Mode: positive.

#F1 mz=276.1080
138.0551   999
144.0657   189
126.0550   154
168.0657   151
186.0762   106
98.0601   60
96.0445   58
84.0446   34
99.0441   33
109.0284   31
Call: Composition C11H18NO7+; not identified further. Likely class: Organooxygen compounds. (p = 1.00). It comes off at 45 s.
Assigned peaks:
  186.0762 C8H12NO4+ (C3H6O3 lost)
  168.0657 C8H10NO3+
  144.0657 C6H10NO3+
  138.0551 C7H8NO2+
  126.0550 C6H8NO2+
  98.0601 C5H8NO+
  96.0445 C5H6NO+

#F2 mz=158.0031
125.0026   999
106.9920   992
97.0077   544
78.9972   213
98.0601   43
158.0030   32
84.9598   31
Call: Not annotated. It comes off at 47 s.

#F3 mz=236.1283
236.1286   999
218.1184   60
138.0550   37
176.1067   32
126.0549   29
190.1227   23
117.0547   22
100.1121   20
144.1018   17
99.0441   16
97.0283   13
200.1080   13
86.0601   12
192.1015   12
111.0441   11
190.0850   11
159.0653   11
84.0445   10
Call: Composition C13H18NO3+; not identified further. (p = 0.99). It comes off at 48 s.
Assigned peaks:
  236.1286 precursor
  218.1184 C13H16NO2+ (H2O lost)
  200.1080 C13H14NO+ (2 H2O lost)
  192.1015 C11H14NO2+ (C2H4O lost)
  190.1227 C12H16NO+ (CH2O2 lost)
  176.1067 C11H14NO+ (C2H4O2 lost)
  144.1018 C7H14NO2+ (C6H4O lost)
  138.0550 C7H8NO2+ (C6H10O lost)
  126.0549 C6H8NO2+
  117.0547 C5H9O3+
  111.0441 C6H7O2+
  100.1121 C6H14N+
  99.0441 C5H7O2+
  97.0283 C5H5O2+
  86.0601 C4H8NO+
  84.0445 C4H6NO+

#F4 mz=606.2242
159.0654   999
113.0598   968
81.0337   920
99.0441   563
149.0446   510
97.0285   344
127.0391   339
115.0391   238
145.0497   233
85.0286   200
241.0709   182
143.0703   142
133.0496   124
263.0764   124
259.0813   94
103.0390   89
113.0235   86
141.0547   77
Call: Ion formula probably C22H40NO18+. (p = 0.89). It comes off at 49 s.
Assigned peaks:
  263.0764 C10H15O8+
  259.0813 C11H15O7+
  241.0709 C11H13O6+
  159.0654 C7H11O4+
  149.0446 C5H9O5+
  145.0497 C6H9O4+
  143.0703 C7H11O3+
  141.0547 C7H9O3+
  133.0496 C5H9O4+
  127.0391 C6H7O3+
  115.0391 C5H7O3+
  113.0598 C6H9O2+
  113.0235 C5H5O3+
  103.0390 C4H7O3+
  99.0441 C5H7O2+
  97.0285 C5H5O2+
  85.0286 C4H5O2+
  81.0337 C5H5O+

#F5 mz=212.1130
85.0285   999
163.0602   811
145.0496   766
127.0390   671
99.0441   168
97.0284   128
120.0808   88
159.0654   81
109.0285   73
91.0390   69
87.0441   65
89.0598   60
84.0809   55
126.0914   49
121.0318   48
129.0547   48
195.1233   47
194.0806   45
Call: Likely formula C7H14O6 ([M+NH4]+, ion C7H18NO6+). (p = 0.97). It comes off at 50 s.
Structure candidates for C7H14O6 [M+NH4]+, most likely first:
  Methyl beta-galactoside, COC1OC(CO)C(O)C(O)C1O (0.50)
  1-(5-hydroxy-4-methoxy-1,3-dioxan-2-yl)ethane-1,2-diol, COC1OC(C(O)CO)OCC1O (0.11)
  not listed (0.39)
Assigned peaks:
  163.0602 C6H11O5+ (CH7NO lost)
  159.0654 C7H11O4+ (2 H2O + NH3 lost)
  145.0496 C6H9O4+ (CH9NO2 lost)
  129.0547 C6H9O3+ (CH9NO3 lost)
  127.0390 C6H7O3+ (CH11NO3 lost)
  109.0285 C6H5O2+
  99.0441 C5H7O2+
  97.0284 C5H5O2+
  91.0390 C3H7O3+
  89.0598 C4H9O2+
  87.0441 C4H7O2+
  85.0285 C4H5O2+

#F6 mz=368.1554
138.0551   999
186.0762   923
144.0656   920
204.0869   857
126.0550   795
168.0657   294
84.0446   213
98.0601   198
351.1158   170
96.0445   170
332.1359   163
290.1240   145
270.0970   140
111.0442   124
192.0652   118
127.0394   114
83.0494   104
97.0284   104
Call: Likely formula C14H25NO10 ([M+H]+, ion C14H26NO10+). (p = 0.97). It comes off at 50 s.
Assigned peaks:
  290.1240 C12H20NO7+ (C2H6O3 lost)
  270.0970 C12H16NO6+ (C2H10O4 lost)
  204.0869 C8H14NO5+
  192.0652 C10H10NO3+
  186.0762 C8H12NO4+
  168.0657 C8H10NO3+
  144.0656 C6H10NO3+
  138.0551 C7H8NO2+
  127.0394 C6H7O3+
  126.0550 C6H8NO2+
  111.0442 C6H7O2+
  98.0601 C5H8NO+
  97.0284 C5H5O2+
  96.0445 C5H6NO+
  84.0446 C4H6NO+
  83.0494 C5H7O+

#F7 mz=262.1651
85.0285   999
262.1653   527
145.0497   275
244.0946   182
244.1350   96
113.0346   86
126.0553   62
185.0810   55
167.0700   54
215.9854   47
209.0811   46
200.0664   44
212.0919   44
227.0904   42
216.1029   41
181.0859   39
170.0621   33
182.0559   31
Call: [M+H]+ of CAR 5:0;O, C12H23NO5 (rule-based lipid annotation). It comes off at 51 s.
Assigned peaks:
  262.1653 precursor
  185.0810 C9H13O4+ (C3H11NO lost)
  167.0700 C9H11O3+ (C3H13NO2 lost)
  145.0497 C6H9O4+
  126.0553 C6H8NO2+
  85.0285 C4H5O2+

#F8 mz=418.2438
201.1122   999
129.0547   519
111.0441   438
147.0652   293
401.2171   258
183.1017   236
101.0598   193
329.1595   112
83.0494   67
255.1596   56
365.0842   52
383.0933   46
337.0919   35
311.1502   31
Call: Composition C20H36NO8+; not identified further. (p = 1.00). It comes off at 51 s.
Assigned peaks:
  401.2171 C20H33O8+ (NH3 lost)
  329.1595 C16H25O7+ (C4H11NO lost)
  255.1596 C14H23O4+
  201.1122 C10H17O4+
  183.1017 C10H15O3+
  147.0652 C6H11O4+
  129.0547 C6H9O3+
  111.0441 C6H7O2+
  101.0598 C5H9O2+
  83.0494 C5H7O+

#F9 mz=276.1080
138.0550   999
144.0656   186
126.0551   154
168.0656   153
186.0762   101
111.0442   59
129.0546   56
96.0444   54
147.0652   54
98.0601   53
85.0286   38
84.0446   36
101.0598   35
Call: Composition C11H18NO7+; not identified further. Likely class: Organooxygen compounds. (p = 1.00). It comes off at 52 s.
Assigned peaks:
  186.0762 C8H12NO4+ (C3H6O3 lost)
  168.0656 C8H10NO3+
  147.0652 C6H11O4+
  144.0656 C6H10NO3+
  138.0550 C7H8NO2+
  129.0546 C6H9O3+
  126.0551 C6H8NO2+
  111.0442 C6H7O2+
  98.0601 C5H8NO+
  96.0444 C5H6NO+

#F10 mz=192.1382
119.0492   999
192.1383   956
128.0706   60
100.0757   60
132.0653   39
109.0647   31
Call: Composition C12H18NO+; not identified further. (p = 1.00). It comes off at 53 s.
Assigned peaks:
  192.1383 precursor
  119.0492 C8H7O+ (C4H11N lost)
  100.0757 C5H10NO+ (C7H8 lost)

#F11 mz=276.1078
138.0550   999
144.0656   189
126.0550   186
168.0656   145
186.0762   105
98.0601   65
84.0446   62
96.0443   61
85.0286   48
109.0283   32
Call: Composition C11H18NO7+; not identified further. (p = 1.00). It comes off at 58 s.
Assigned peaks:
  186.0762 C8H12NO4+ (C3H6O3 lost)
  168.0656 C8H10NO3+
  144.0656 C6H10NO3+
  138.0550 C7H8NO2+
  126.0550 C6H8NO2+
  98.0601 C5H8NO+
  96.0443 C5H6NO+
  85.0286 C4H5O2+
  84.0446 C4H6NO+

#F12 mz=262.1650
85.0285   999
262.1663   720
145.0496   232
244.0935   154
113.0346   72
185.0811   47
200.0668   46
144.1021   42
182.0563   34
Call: Fragments are those of a acylcarnitine. Mass fits CAR 5:0;O, C12H23NO5, as [M+H]+. Only the carbons, unsaturation and extra oxygens of the chain are known. It comes off at 60 s.
Assigned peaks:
  262.1663 precursor
  185.0811 C9H13O4+ (C3H11NO lost)
  145.0496 C6H9O4+
  144.1021 C7H14NO2+
  85.0285 C4H5O2+

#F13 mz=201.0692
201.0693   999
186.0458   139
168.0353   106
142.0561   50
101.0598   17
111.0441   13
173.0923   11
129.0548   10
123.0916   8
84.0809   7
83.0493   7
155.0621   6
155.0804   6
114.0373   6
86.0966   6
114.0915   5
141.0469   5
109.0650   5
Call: Composition C8H13N2O2S+; not identified further. (p = 0.90). It comes off at 63 s.
Assigned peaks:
  201.0693 precursor
  186.0458 C7H10N2O2S+•
  168.0353 C7H8N2OS+•
  123.0916 C7H11N2+ (CH2O2S lost)
  114.0373 C5H8NS+ (C3H5NO2 lost)
  111.0441 C6H7O2+ (C2H6N2S lost)
  101.0598 C5H9O2+
  86.0966 C5H12N+
  84.0809 C5H10N+
  83.0493 C5H7O+

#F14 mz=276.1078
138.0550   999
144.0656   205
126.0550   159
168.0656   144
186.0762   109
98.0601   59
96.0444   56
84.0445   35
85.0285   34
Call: Composition C11H18NO7+; not identified further. Likely class: Organooxygen compounds. (p = 1.00). It comes off at 63 s.
Assigned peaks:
  186.0762 C8H12NO4+ (C3H6O3 lost)
  168.0656 C8H10NO3+
  144.0656 C6H10NO3+
  138.0550 C7H8NO2+
  126.0550 C6H8NO2+
  98.0601 C5H8NO+
  96.0444 C5H6NO+

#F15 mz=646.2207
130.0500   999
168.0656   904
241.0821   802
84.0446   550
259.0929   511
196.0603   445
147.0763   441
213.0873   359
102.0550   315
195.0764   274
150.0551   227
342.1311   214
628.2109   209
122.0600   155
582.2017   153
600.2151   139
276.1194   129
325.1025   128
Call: Likely formula C25H35N5O15 ([M+H]+, ion C25H36N5O15+). (p = 0.95). It comes off at 65 s.
Assigned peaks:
  628.2109 C25H34N5O14+ (H2O lost)
  600.2151 C24H34N5O13+ (CH2O2 lost)
  582.2017 C21H34N4O15+•
  342.1311 C16H22O8+•
  325.1025 C14H17N2O7+
  276.1194 C10H18N3O6+
  259.0929 C10H15N2O6+
  241.0821 C10H13N2O5+
  213.0873 C9H13N2O4+
  196.0603 C9H10NO4+
  195.0764 C9H11N2O3+
  168.0656 C8H10NO3+
  150.0551 C8H8NO2+
  147.0763 C5H11N2O3+
  130.0500 C5H8NO3+
  122.0600 C7H8NO+
  102.0550 C4H8NO2+
  84.0446 C4H6NO+

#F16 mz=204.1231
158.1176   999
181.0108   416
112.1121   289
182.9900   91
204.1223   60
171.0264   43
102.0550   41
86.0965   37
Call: Composition C9H18NO4+; not identified further. Likely class: Carboxylic acids and derivatives. (p = 1.00). It comes off at 66 s.
Assigned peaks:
  204.1223 precursor
  158.1176 C8H16NO2+ (CH2O2 lost)
  112.1121 C7H14N+ (C2H4O4 lost)
  102.0550 C4H8NO2+

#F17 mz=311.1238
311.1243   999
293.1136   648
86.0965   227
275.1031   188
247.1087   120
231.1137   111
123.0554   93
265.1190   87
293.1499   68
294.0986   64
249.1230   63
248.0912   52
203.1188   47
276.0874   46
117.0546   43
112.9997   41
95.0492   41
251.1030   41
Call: Likely formula C14H18N2O6 ([M+H]+, ion C14H19N2O6+). (p = 0.84). It comes off at 67 s.
Assigned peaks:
  311.1243 precursor
  293.1136 C14H17N2O5+ (H2O lost)
  276.0874 C14H14NO5+ (H2O + NH3 lost)
  275.1031 C14H15N2O4+ (2 H2O lost)
  265.1190 C13H17N2O4+ (CH2O2 lost)
  251.1030 C12H15N2O4+ (C2H4O2 lost)
  249.1230 C13H17N2O3+ (CH2O3 lost)
  248.0912 C13H14NO4+ (CH5NO2 lost)
  247.1087 C13H15N2O3+ (CH2O2 + H2O lost)
  231.1137 C13H15N2O2+ (CH4O4 lost)
  203.1188 C12H15N2O+
  123.0554 C6H7N2O+
  117.0546 C5H9O3+
  95.0492 C6H7O+
  86.0965 C5H12N+

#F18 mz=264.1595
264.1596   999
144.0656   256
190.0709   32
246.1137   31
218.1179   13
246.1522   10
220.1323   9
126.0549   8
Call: Composition C15H22NO3+; not identified further. (p = 0.94). It comes off at 73 s.
Assigned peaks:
  264.1596 precursor
  218.1179 C13H16NO2+ (C2H6O lost)
  144.0656 C6H10NO3+

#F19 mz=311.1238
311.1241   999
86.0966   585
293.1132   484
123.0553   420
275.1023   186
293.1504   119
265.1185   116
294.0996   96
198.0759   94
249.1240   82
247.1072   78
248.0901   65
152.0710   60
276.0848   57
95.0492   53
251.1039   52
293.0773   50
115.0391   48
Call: Likely formula C14H18N2O6 ([M+H]+, ion C14H19N2O6+). (p = 0.72). It comes off at 74 s.
Structure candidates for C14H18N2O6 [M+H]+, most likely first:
  O=C(O)CCCCN=CC=C1C=C(C(=O)O)NC(C(=O)O)C1 (0.07)
  NC(=O)CCC(NC(Cc1ccc(O)cc1)C(=O)O)C(=O)O (0.06)
  not listed (0.87)
Assigned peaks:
  311.1241 precursor
  293.1132 C14H17N2O5+ (H2O lost)
  275.1023 C14H15N2O4+ (2 H2O lost)
  265.1185 C13H17N2O4+ (CH2O2 lost)
  249.1240 C13H17N2O3+ (CH2O3 lost)
  247.1072 C13H15N2O3+ (CH2O2 + H2O lost)
  198.0759 C9H12NO4+
  152.0710 C8H10NO2+
  123.0553 C6H7N2O+
  115.0391 C5H7O3+
  95.0492 C6H7O+
  86.0966 C5H12N+

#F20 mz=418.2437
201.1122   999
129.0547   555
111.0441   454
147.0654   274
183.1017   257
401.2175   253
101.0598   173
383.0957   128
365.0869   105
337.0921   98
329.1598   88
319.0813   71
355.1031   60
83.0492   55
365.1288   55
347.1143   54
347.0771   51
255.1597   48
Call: Composition C20H36NO8+; not identified further. (p = 1.00). It comes off at 75 s.
Assigned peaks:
  401.2175 C20H33O8+ (NH3 lost)
  329.1598 C16H25O7+ (C4H11NO lost)
  255.1597 C14H23O4+
  201.1122 C10H17O4+
  183.1017 C10H15O3+
  147.0654 C6H11O4+
  129.0547 C6H9O3+
  111.0441 C6H7O2+
  101.0598 C5H9O2+
  83.0492 C5H7O+

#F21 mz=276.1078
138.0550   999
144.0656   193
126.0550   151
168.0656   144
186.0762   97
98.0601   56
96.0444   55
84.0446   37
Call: Composition C11H18NO7+; not identified further. (p = 1.00). It comes off at 75 s.
Assigned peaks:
  186.0762 C8H12NO4+ (C3H6O3 lost)
  168.0656 C8H10NO3+
  144.0656 C6H10NO3+
  138.0550 C7H8NO2+
  126.0550 C6H8NO2+
  98.0601 C5H8NO+
  96.0444 C5H6NO+

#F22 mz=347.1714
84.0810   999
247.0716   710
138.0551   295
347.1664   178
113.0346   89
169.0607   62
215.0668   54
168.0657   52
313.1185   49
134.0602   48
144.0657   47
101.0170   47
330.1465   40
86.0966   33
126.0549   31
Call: Likely formula C17H22N4O4 ([M+H]+, ion C17H23N4O4+). (p = 0.80). It comes off at 79 s.
Structure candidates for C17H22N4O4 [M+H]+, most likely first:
  Chromophore (lys-tyr-gly), NCCCCC(N)C1=NC(=Cc2ccc(O)cc2)C(=O)N1CC(=O)O (0.41)
  not listed (0.59)
Assigned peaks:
  247.0716 C12H11N2O4+
  169.0607 C7H9N2O3+
  168.0657 C8H10NO3+
  144.0657 C6H10NO3+
  138.0551 C7H8NO2+
  134.0602 C8H8NO+
  113.0346 C4H5N2O2+
  84.0810 C5H10N+

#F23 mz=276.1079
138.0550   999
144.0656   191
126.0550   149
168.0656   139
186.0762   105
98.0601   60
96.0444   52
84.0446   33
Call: Composition C11H18NO7+; not identified further. Likely class: Organooxygen compounds. (p = 1.00). It comes off at 81 s.
Assigned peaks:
  186.0762 C8H12NO4+ (C3H6O3 lost)
  168.0656 C8H10NO3+
  144.0656 C6H10NO3+
  138.0550 C7H8NO2+
  126.0550 C6H8NO2+
  98.0601 C5H8NO+
  96.0444 C5H6NO+

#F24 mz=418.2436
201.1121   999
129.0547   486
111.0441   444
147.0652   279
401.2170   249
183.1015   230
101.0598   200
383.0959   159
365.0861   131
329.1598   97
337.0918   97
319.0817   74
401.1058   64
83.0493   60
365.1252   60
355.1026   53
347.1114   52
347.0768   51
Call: Composition C20H36NO8+; not identified further. (p = 1.00). It comes off at 85 s.
Assigned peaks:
  401.2170 C20H33O8+ (NH3 lost)
  329.1598 C16H25O7+ (C4H11NO lost)
  201.1121 C10H17O4+
  183.1015 C10H15O3+
  147.0652 C6H11O4+
  129.0547 C6H9O3+
  111.0441 C6H7O2+
  101.0598 C5H9O2+
  83.0493 C5H7O+

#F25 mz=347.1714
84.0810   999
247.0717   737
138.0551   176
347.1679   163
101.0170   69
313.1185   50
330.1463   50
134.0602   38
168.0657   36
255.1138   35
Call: Likely formula C17H22N4O4 ([M+H]+, ion C17H23N4O4+). (p = 0.81). It comes off at 85 s.
Structure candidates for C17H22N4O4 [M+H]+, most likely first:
  Chromophore (lys-tyr-gly), NCCCCC(N)C1=NC(=Cc2ccc(O)cc2)C(=O)N1CC(=O)O (0.41)
  not listed (0.59)
Assigned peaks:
  347.1679 precursor
  247.0717 C12H11N2O4+
  138.0551 C7H8NO2+
  84.0810 C5H10N+

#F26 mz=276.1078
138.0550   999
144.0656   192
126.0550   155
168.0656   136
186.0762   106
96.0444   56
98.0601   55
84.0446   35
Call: Composition C11H18NO7+; not identified further. (p = 1.00). It comes off at 87 s.
Assigned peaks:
  186.0762 C8H12NO4+ (C3H6O3 lost)
  168.0656 C8H10NO3+
  144.0656 C6H10NO3+
  138.0550 C7H8NO2+
  126.0550 C6H8NO2+
  98.0601 C5H8NO+
  96.0444 C5H6NO+

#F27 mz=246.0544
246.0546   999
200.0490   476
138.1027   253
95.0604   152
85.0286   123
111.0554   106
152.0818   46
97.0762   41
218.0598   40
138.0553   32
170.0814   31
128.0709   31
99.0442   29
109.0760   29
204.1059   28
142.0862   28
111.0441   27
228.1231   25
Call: Ion formula probably C8H12N3O4S+. (p = 0.89). It comes off at 89 s.
Assigned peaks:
  246.0546 precursor
  218.0598 C7H12N3O3S+ (CO lost)
  200.0490 C7H10N3O2S+ (CH2O2 lost)
  170.0814 C8H12NO3+ (N2OS lost)
  152.0818 C7H10N3O+ (CH2O3S lost)
  142.0862 C7H12NO2+
  138.1027 C7H12N3+
  138.0553 C7H8NO2+
  128.0709 C6H10NO2+
  111.0554 C5H7N2O+
  111.0441 C6H7O2+
  109.0760 C6H9N2+
  99.0442 C5H7O2+
  97.0762 C5H9N2+
  95.0604 C5H7N2+
  85.0286 C4H5O2+

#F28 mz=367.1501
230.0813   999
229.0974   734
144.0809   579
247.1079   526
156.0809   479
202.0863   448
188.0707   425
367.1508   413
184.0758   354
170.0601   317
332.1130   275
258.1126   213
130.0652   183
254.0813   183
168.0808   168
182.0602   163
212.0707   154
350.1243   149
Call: Formula C17H22N2O7, ion [M+H]+. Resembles 1-beta-D-Glucopyranosyl-L-tryptophan (NC(Cc1cn(C2OC(CO)C(O)C(O)C2O)c2ccccc12)C(=O)O) but not peak for peak; possibly an isomer. It comes off at 90 s.
Assigned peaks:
  367.1508 precursor
  332.1130 C17H18NO6+ (H2O + NH3 lost)
  258.1126 C15H16NO3+
  230.0813 C13H12NO3+
  229.0974 C13H13N2O2+
  202.0863 C12H12NO2+
  188.0707 C11H10NO2+
  184.0758 C12H10NO+
  182.0602 C12H8NO+
  170.0601 C11H8NO+
  168.0808 C12H10N+
  156.0809 C11H10N+
  144.0809 C10H10N+
  130.0652 C9H8N+

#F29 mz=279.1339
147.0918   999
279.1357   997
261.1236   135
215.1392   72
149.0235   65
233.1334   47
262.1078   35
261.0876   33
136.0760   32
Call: Composition C14H19N2O4+; not identified further. (p = 0.98). It comes off at 90 s.
Assigned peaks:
  279.1357 precursor
  261.1236 C14H17N2O3+ (H2O lost)
  149.0235 C8H5O3+
  147.0918 C9H11N2+

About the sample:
Source given for the study: environmental samples
MS platform: Q Exactive
Study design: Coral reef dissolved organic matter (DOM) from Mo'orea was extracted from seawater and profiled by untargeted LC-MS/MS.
Method: Q Exactive LC-MS/MS, PPL extract
Setting: coral reef, Mo'orea
Material: seawater DOM (PPL extract)
Data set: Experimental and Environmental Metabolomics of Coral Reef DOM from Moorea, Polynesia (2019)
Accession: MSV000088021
